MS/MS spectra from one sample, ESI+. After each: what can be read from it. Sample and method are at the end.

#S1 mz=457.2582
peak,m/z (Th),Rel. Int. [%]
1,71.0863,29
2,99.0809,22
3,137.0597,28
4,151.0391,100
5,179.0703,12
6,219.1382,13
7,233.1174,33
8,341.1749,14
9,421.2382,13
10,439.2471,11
Ion formula probably C27H37O6+. Observed at 5.0 min.

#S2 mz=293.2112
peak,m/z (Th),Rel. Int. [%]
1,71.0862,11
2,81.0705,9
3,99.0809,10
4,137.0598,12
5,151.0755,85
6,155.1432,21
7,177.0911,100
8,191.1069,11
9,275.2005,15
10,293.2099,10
Ion formula C18H29O3+; adduct and structure open. Observed at 5.0 min.

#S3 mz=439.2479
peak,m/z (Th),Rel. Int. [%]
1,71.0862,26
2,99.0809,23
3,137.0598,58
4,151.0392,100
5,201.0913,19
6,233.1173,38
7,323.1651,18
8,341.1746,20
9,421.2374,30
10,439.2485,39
Ion formula C27H35O5+; adduct and structure open. Observed at 5.0 min.

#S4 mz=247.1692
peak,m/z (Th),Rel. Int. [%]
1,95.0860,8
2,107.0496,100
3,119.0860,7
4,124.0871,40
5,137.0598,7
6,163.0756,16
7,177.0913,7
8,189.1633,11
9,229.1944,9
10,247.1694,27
Ion formula C16H23O2+; adduct and structure open. Observed at 5.0 min.

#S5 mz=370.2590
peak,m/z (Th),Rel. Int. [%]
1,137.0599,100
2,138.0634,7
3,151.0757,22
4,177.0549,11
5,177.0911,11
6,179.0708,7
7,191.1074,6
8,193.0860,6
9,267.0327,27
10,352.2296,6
Ion formula C20H36NO5+; adduct and structure open. Observed at 5.0 min.

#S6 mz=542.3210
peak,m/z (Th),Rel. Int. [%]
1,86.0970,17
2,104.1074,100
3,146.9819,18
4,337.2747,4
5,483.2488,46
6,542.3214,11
Likely formula C26H50NO7P ([M+Na]+, ion C26H50NNaO7P+). Observed at 5.0 min.

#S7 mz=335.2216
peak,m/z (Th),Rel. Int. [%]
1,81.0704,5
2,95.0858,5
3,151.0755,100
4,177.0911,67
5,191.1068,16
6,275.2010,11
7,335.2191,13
Ion formula C20H31O4+; adduct and structure open. Observed at 5.0 min.

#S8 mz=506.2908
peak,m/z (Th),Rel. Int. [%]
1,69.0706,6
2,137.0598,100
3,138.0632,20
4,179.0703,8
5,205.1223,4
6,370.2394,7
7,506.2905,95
Unknown. Observed at 5.1 min.

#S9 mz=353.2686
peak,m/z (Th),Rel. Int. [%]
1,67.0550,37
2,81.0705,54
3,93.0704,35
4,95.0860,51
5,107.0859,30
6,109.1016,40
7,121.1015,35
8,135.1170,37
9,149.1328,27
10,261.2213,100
Lipid MG 18:3 (C21H36O4, [M+H]+); chains and positions are not fixed. Observed at 5.1 min.

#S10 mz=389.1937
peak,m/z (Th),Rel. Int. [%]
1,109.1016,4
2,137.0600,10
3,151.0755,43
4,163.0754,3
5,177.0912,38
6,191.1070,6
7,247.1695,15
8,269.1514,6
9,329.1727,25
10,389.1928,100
Likely formula C20H30O6 ([M+Na]+, ion C20H30NaO6+). Observed at 5.1 min.
Structure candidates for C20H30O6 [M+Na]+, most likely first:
  0.45 [6-acetyloxy-8-(3,4-dimethoxyphenyl)octan-4-yl] acetate, CCCC(CC(CCc1ccc(OC)c(OC)c1)OC(C)=O)OC(C)=O
  0.55 other

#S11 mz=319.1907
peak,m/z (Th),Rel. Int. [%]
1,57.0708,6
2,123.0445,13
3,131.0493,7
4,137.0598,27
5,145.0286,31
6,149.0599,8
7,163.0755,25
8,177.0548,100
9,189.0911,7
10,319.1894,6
Ion formula C19H27O4+; adduct and structure open. Observed at 5.1 min.

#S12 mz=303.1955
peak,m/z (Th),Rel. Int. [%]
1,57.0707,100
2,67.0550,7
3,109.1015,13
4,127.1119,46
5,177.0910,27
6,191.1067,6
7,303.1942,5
Ion formula C19H27O3+; adduct and structure open. Observed at 5.2 min.

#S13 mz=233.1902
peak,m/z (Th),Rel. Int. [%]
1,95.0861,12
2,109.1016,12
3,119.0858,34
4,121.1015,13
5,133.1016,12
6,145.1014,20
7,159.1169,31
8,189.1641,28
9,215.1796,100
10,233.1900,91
Ion formula C16H25O+; adduct and structure open. Observed at 5.2 min.

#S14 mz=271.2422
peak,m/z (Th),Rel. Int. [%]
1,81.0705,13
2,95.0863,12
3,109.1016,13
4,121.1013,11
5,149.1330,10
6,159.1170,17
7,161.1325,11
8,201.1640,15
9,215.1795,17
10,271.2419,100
Ion formula C20H31+; adduct and structure open. Observed at 5.2 min.

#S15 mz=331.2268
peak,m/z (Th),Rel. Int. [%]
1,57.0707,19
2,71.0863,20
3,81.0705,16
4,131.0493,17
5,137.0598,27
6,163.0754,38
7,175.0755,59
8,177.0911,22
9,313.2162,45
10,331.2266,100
Ion formula C21H31O3+; adduct and structure open. Observed at 5.2 min.

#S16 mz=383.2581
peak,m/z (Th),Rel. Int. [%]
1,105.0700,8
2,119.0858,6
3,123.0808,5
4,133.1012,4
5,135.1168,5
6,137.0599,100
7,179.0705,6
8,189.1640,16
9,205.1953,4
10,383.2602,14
Ion formula C25H35O3+; adduct and structure open. Observed at 5.2 min.

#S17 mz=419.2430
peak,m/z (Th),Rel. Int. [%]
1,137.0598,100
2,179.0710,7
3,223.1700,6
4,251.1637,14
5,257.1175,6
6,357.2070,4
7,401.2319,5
Ion formula probably C24H35O6+. Observed at 5.2 min.

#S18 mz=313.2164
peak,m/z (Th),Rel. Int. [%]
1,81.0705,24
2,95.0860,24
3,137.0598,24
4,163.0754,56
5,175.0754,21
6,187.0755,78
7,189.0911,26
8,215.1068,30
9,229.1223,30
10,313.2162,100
Ion formula C21H29O2+; adduct and structure open. Observed at 5.2 min.

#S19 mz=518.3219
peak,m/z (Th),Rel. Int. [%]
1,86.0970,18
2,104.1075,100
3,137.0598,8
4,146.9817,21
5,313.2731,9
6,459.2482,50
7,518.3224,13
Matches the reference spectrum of LPC 16:0: C24H50NO7P, ion [M+Na]+. Observed at 5.2 min.

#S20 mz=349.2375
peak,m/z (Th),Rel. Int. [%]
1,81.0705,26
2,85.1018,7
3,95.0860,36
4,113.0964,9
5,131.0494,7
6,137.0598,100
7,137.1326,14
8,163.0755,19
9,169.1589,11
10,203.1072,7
Ion formula C21H33O4+; adduct and structure open. Observed at 5.2 min.

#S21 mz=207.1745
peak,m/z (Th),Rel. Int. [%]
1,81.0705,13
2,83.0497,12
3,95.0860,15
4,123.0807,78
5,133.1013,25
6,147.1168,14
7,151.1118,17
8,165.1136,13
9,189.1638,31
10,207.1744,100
Ion formula C14H23O+; adduct and structure open. Observed at 5.2 min.

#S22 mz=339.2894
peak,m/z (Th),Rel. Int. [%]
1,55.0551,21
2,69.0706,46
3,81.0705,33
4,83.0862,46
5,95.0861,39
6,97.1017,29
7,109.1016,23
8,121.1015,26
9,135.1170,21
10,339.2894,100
Ion formula C21H39O3+; adduct and structure open. Observed at 5.2 min.

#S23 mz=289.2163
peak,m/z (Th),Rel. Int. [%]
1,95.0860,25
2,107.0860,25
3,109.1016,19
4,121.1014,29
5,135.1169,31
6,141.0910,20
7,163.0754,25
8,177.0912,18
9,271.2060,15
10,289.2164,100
Ion formula C19H29O2+; adduct and structure open. Observed at 5.2 min.

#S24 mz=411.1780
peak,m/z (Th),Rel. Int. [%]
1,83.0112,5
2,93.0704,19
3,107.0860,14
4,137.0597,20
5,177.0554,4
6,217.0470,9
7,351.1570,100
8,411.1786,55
Likely formula C22H28O6 ([M+Na]+, ion C22H28NaO6+). Observed at 5.3 min.

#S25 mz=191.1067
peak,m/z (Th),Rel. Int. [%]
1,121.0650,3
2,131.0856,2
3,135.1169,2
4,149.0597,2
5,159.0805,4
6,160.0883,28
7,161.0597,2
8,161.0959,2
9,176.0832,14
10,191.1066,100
Ion formula C12H15O2+; adduct and structure open. Possibly formed in the source. Observed at 5.3 min.

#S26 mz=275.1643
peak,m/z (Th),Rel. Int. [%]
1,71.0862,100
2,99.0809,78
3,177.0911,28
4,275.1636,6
Ion formula C17H23O3+; adduct and structure open. Observed at 5.3 min.

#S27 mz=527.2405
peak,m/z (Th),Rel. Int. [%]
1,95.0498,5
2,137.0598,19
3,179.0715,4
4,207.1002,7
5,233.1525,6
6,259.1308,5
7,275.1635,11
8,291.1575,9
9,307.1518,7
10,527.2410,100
Unknown. Observed at 5.3 min.

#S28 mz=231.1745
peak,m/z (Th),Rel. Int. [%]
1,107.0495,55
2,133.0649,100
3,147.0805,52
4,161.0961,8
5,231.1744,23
Ion formula C16H23O+; adduct and structure open. Observed at 5.3 min.

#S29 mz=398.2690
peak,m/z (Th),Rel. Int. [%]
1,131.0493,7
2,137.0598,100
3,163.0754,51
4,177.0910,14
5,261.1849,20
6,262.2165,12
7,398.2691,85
Ion formula probably C25H36NO3+. Observed at 5.3 min.

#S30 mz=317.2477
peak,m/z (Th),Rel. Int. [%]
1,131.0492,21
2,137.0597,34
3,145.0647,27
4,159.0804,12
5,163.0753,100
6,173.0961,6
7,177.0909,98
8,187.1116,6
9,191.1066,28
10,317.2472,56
Ion formula C21H33O2+; adduct and structure open. Observed at 5.3 min.

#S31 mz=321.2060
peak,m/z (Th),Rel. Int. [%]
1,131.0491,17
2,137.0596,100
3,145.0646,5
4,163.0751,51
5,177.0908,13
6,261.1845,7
Ion formula C19H29O4+; adduct and structure open. Observed at 5.3 min.

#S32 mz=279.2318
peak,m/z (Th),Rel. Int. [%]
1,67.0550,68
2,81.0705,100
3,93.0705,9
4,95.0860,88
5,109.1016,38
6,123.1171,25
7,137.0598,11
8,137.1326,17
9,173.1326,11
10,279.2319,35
Ion formula C18H31O2+; adduct and structure open. Observed at 5.3 min.

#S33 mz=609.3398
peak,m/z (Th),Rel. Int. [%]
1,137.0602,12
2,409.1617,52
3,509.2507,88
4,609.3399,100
No annotation. Observed at 5.3 min.

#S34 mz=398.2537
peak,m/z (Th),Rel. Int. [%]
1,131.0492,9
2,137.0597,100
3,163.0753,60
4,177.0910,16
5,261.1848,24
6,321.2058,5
Ion formula C21H36NO6+; adduct and structure open. Observed at 5.3 min.

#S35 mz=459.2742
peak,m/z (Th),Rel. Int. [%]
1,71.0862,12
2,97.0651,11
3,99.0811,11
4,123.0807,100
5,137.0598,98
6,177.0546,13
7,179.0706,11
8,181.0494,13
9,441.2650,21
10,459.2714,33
Ion formula C27H39O6+; adduct and structure open. Observed at 5.4 min.

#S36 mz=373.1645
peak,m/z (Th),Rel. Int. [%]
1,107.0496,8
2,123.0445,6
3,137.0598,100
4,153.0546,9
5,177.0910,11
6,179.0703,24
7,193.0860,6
C21H24O6, [M+H]+: Tetrahydrocurcumin or an isomer (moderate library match). COc1cc(CCC(=O)CC(=O)CCc2ccc(O)c(OC)c2)ccc1O. Observed at 5.4 min.

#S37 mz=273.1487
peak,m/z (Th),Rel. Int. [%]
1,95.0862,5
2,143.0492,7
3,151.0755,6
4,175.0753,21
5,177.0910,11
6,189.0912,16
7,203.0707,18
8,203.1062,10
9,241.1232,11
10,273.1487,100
Ion formula C17H21O3+; adduct and structure open. Observed at 5.4 min.

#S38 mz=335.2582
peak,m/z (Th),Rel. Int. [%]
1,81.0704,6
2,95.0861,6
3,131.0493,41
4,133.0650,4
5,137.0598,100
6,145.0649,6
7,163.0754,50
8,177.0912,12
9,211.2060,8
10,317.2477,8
Ion formula C21H35O3+; adduct and structure open. Observed at 5.4 min.

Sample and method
Study organism: Homo sapiens
Mass spectrometer: Q Exactive
Material: food: ginger
Method: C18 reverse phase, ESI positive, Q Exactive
Extract: methanol-water (1:1)
Project: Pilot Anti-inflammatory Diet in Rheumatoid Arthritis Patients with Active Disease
Tags: rheumatoid arthritis, diet
